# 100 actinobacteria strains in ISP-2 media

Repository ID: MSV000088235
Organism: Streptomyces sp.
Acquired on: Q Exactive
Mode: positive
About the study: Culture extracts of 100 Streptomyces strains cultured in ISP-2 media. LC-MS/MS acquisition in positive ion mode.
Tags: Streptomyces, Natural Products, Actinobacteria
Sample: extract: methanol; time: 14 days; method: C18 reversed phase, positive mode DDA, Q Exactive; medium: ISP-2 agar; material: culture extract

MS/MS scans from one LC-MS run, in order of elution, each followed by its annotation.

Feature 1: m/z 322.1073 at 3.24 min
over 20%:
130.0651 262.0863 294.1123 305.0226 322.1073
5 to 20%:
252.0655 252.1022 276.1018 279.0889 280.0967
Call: Ion formula C19H16NO4+; adduct and structure open. Estimated probability 0.98.
Assigned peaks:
- m/z 322.1073 precursor
- m/z 294.1123 C18H16NO3+
- m/z 280.0967 C17H14NO3+
- m/z 279.0889 C17H13NO3+•
- m/z 276.1018 C18H14NO2+
- m/z 262.0863 C17H12NO2+
- m/z 252.1022 C16H14NO2+
- m/z 252.0655 C15H10NO3+
- m/z 130.0651 C9H8N+

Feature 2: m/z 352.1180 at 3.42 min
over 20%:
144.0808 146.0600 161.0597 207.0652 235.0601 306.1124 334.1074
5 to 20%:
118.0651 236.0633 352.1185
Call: C20H18NO5+; most likely C20H17NO5 as [M+H]+. No structure assigned. Estimated probability 0.98.
Assigned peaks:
- m/z 352.1185 precursor
- m/z 334.1074 C20H16NO4+
- m/z 306.1124 C19H16NO3+
- m/z 235.0601 C12H11O5+
- m/z 207.0652 C11H11O4+
- m/z 161.0597 C10H9O2+
- m/z 146.0600 C9H8NO+
- m/z 144.0808 C10H10N+
- m/z 118.0651 C8H8N+

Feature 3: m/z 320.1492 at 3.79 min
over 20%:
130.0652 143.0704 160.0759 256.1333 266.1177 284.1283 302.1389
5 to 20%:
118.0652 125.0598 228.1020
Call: C17H22NO5+; most likely C17H21NO5 as [M+H]+. No structure assigned. Estimated probability 0.97.
Assigned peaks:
- m/z 302.1389 C17H20NO4+
- m/z 284.1283 C17H18NO3+
- m/z 266.1177 C17H16NO2+
- m/z 256.1333 C16H18NO2+
- m/z 228.1020 C14H14NO2+
- m/z 160.0759 C10H10NO+
- m/z 143.0704 C7H11O3+
- m/z 130.0652 C9H8N+
- m/z 125.0598 C7H9O2+
- m/z 118.0652 C8H8N+

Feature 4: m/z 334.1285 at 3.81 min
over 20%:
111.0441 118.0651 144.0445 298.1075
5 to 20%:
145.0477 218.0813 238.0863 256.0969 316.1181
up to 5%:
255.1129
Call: C17H20NO6+; most likely C17H19NO6 as [M+H]+. No structure assigned. Estimated probability 0.99.
Assigned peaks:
- m/z 316.1181 C17H18NO5+
- m/z 298.1075 C17H16NO4+
- m/z 256.0969 C15H14NO3+
- m/z 238.0863 C15H12NO2+
- m/z 218.0813 C12H12NO3+
- m/z 144.0445 C9H6NO+
- m/z 118.0651 C8H8N+
- m/z 111.0441 C6H7O2+

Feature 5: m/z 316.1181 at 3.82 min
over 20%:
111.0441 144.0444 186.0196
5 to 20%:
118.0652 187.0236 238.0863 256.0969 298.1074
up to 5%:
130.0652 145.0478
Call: Ion formula C17H18NO5+; adduct and structure open. This ion alone may not settle the call. Estimated probability 0.97.
Assigned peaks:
- m/z 298.1074 C17H16NO4+
- m/z 256.0969 C15H14NO3+
- m/z 238.0863 C15H12NO2+
- m/z 144.0444 C9H6NO+
- m/z 130.0652 C9H8N+
- m/z 118.0652 C8H8N+
- m/z 111.0441 C6H7O2+

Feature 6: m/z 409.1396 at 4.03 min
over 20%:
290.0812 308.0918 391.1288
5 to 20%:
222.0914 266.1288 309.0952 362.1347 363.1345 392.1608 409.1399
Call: Ion formula C22H21N2O6+; adduct and structure open. Estimated probability 0.99.
Assigned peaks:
- m/z 409.1399 precursor
- m/z 391.1288 C22H19N2O5+
- m/z 363.1345 C21H19N2O4+
- m/z 308.0918 C18H14NO4+
- m/z 290.0812 C18H12NO3+
- m/z 266.1288 C18H18O2+•
- m/z 222.0914 C15H12NO+

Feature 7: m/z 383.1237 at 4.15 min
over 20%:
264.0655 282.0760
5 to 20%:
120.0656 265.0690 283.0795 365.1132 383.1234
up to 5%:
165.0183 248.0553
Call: C20H19N2O6+; most likely C20H18N2O6 as [M+H]+. No structure assigned. Estimated probability 0.99.
Assigned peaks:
- m/z 383.1234 precursor
- m/z 365.1132 C20H17N2O5+
- m/z 282.0760 C16H12NO4+
- m/z 264.0655 C16H10NO3+
- m/z 248.0553 C12H10NO5+
- m/z 165.0183 C8H5O4+
- m/z 120.0656 C4H10NO3+

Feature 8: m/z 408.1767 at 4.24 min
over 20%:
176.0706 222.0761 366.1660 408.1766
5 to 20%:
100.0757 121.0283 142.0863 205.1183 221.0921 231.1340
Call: C19H26N3O7+; most likely C19H25N3O7 as [M+H]+. No structure assigned. Estimated probability 0.94.
Candidates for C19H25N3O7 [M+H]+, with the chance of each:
- CC(=O)N(O)CCCCC(NC(=O)C1N=C(c2ccccc2O)OC1C)C(=O)O (in silico), p=0.21
- not listed, p=0.79
Assigned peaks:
- m/z 408.1766 precursor
- m/z 366.1660 C17H24N3O6+
- m/z 231.1340 C10H19N2O4+
- m/z 222.0761 C11H12NO4+
- m/z 221.0921 C11H13N2O3+
- m/z 205.1183 C8H17N2O4+
- m/z 176.0706 C10H10NO2+
- m/z 142.0863 C7H12NO2+
- m/z 121.0283 C7H5O2+
- m/z 100.0757 C5H10NO+

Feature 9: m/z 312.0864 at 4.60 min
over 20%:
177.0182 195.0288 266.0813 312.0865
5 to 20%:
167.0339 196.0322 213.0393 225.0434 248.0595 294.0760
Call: C17H14NO5+; most likely C17H13NO5 as [M+H]+. No structure assigned. Estimated probability 0.93.
Assigned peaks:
- m/z 312.0865 precursor
- m/z 294.0760 C17H12NO4+
- m/z 266.0813 C16H12NO3+
- m/z 195.0288 C9H7O5+
- m/z 177.0182 C9H5O4+
- m/z 167.0339 C8H7O4+

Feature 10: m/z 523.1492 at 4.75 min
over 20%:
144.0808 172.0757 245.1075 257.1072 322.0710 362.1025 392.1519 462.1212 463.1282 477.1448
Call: C30H23N2O7+; most likely C30H22N2O7 as [M+H]+. No structure assigned. Estimated probability 0.93.
Assigned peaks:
- m/z 477.1448 C29H21N2O5+
- m/z 463.1282 C28H19N2O5+
- m/z 462.1212 C28H18N2O5+•
- m/z 392.1519 C26H20N2O2+•
- m/z 362.1025 C21H16NO5+
- m/z 322.0710 C18H12NO5+
- m/z 257.1072 C18H13N2+
- m/z 245.1075 C17H13N2+
- m/z 172.0757 C11H10NO+
- m/z 144.0808 C10H10N+

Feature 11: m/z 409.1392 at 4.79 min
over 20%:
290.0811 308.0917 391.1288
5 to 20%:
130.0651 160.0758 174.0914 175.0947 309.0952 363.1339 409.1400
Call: Ion formula C22H21N2O6+; adduct and structure open. Estimated probability 0.99.
Assigned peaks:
- m/z 409.1400 precursor
- m/z 391.1288 C22H19N2O5+
- m/z 363.1339 C21H19N2O4+
- m/z 308.0917 C18H14NO4+
- m/z 290.0811 C18H12NO3+
- m/z 174.0914 C11H12NO+
- m/z 160.0758 C10H10NO+
- m/z 130.0651 C9H8N+

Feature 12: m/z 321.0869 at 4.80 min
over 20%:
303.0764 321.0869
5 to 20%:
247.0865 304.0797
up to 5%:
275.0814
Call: C18H13N2O4+; most likely C18H12N2O4 as [M+H]+. No structure assigned. Estimated probability 0.96.
Assigned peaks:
- m/z 321.0869 precursor
- m/z 303.0764 C18H11N2O3+
- m/z 275.0814 C17H11N2O2+
- m/z 247.0865 C16H11N2O+

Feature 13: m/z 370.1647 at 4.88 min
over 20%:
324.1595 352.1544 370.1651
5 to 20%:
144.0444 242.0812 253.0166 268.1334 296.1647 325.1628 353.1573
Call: C21H24NO5+; most likely C21H23NO5 as [M+H]+. No structure assigned. Estimated probability 0.95.
Assigned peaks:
- m/z 370.1651 precursor
- m/z 352.1544 C21H22NO4+
- m/z 324.1595 C20H22NO3+
- m/z 296.1647 C19H22NO2+
- m/z 268.1334 C17H18NO2+
- m/z 242.0812 C14H12NO3+
- m/z 144.0444 C9H6NO+

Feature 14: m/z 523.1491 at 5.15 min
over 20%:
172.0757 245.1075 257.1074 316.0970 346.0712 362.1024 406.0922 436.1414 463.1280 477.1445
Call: C30H23N2O7+; most likely C30H22N2O7 as [M+H]+. No structure assigned. Estimated probability 0.95.
Assigned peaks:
- m/z 477.1445 C29H21N2O5+
- m/z 463.1280 C28H19N2O5+
- m/z 406.0922 C22H16NO7+
- m/z 362.1024 C21H16NO5+
- m/z 346.0712 C20H12NO5+
- m/z 316.0970 C20H14NO3+
- m/z 257.1074 C18H13N2+
- m/z 245.1075 C17H13N2+
- m/z 172.0757 C11H10NO+

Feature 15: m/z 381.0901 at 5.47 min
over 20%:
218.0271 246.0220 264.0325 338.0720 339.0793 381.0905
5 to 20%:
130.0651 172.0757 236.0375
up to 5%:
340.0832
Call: C20H17N2O4S+; most likely C20H16N2O4S as [M+H]+. No structure assigned. Estimated probability 0.97.
Assigned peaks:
- m/z 381.0905 precursor
- m/z 339.0793 C18H15N2O3S+
- m/z 338.0720 C18H14N2O3S+•
- m/z 264.0325 C12H10NO4S+
- m/z 246.0220 C12H8NO3S+
- m/z 236.0375 C11H10NO3S+
- m/z 218.0271 C11H8NO2S+
- m/z 172.0757 C11H10NO+
- m/z 130.0651 C9H8N+

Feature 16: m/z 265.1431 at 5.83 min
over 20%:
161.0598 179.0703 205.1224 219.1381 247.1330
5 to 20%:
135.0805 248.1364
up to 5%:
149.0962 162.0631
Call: Ion formula C15H21O4+; adduct and structure open. Estimated probability 0.99.
Assigned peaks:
- m/z 247.1330 C15H19O3+
- m/z 219.1381 C14H19O2+
- m/z 205.1224 C13H17O2+
- m/z 179.0703 C10H11O3+
- m/z 161.0598 C10H9O2+
- m/z 149.0962 C10H13O+
- m/z 135.0805 C9H11O+

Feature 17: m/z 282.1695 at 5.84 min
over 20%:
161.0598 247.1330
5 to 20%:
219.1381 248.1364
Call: Ion formula C15H24NO4+; adduct and structure open. Estimated probability 0.96.
Assigned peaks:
- m/z 247.1330 C15H19O3+
- m/z 219.1381 C14H19O2+

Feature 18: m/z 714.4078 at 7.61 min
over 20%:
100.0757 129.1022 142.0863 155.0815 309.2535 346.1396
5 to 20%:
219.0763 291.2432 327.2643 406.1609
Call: C37H56N5O9+; most likely C37H55N5O9 as [M+H]+. No structure assigned. Likely class: Carboxylic acids and derivatives. Estimated probability 0.94.
Candidates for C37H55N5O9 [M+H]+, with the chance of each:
- Amamistatins B, CCCCCCCC(OC(=O)C(CCCCNC=O)NC(=O)c1nc(-c2cc(OC)ccc2O)oc1C)C(C)(C)C(=O)NC1CCCCN=C1O, p=0.09
- CCCCCCCC(OC(=O)C(CCCCN(O)C(C)=O)NC(=O)c1nc(-c2ccccc2O)oc1C)C(C)(C)C(=O)NC1CCCCNC1=O (in silico), p=0.05
- not listed, p=0.86
Assigned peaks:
- m/z 406.1609 C19H24N3O7+
- m/z 346.1396 C17H20N3O5+
- m/z 327.2643 C18H35N2O3+
- m/z 309.2535 C18H33N2O2+
- m/z 291.2432 C18H31N2O+
- m/z 219.0763 C11H11N2O3+
- m/z 155.0815 C7H11N2O2+
- m/z 142.0863 C7H12NO2+
- m/z 129.1022 C6H13N2O+
- m/z 100.0757 C5H10NO+

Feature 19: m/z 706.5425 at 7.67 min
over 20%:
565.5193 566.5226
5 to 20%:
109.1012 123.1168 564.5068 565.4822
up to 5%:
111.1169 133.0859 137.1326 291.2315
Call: Ion formula C38H77NO8P+; adduct and structure open. Likely class: Glycerophospholipids. Estimated probability 0.99.
Assigned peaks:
- m/z 565.5193 C36H69O4+
- m/z 565.4822 C35H65O5+
- m/z 123.1168 C9H15+
- m/z 111.1169 C8H15+
- m/z 109.1012 C8H13+

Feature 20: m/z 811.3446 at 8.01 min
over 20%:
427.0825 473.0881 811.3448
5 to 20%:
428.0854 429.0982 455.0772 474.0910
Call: Not annotated.

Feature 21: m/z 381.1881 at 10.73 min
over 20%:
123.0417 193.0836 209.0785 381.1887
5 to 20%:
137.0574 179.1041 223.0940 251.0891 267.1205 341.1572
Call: C18H30NaO7+; most likely C18H30O7 as [M+Na]+. No structure assigned. Estimated probability 0.93.
Assigned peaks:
- m/z 381.1887 precursor
- m/z 341.1572 C15H26NaO7+
- m/z 267.1205 C12H20NaO5+
- m/z 251.0891 C11H16NaO5+
- m/z 223.0940 C10H16NaO4+
- m/z 209.0785 C9H14NaO4+
- m/z 193.0836 C9H14NaO3+
- m/z 179.1041 C9H16NaO2+
- m/z 137.0574 C6H10NaO2+
- m/z 123.0417 C5H8NaO2+

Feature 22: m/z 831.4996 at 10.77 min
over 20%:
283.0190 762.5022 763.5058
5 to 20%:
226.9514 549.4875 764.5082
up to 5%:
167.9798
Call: C41H77NaO13P+; most likely C41H77O13P as [M+Na]+. No structure assigned. Estimated probability 1.00.
Assigned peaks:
- m/z 283.0190 C6H13NaO9P+
